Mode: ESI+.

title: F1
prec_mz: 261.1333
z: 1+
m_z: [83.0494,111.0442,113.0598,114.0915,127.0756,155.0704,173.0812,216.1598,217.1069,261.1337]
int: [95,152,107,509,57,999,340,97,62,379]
ion: ["C5H7O+","C6H7O2+","C6H9O2+",null,"C7H11O2+","C8H11O3+","C8H13O4+ (loss of C4H8O2)",null,"C10H17O5+ (loss of C2H4O)","C12H21O6+ (precursor)"]
-> The ion is C12H21O6+. Eluted at 5.3 min.

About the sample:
Source given for the study: environmental samples
Acquired on: Q Exactive
Run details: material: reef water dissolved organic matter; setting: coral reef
Title: Moorea2021 Diel PearlJam Recharge
Tags: Coral reefs, DOM
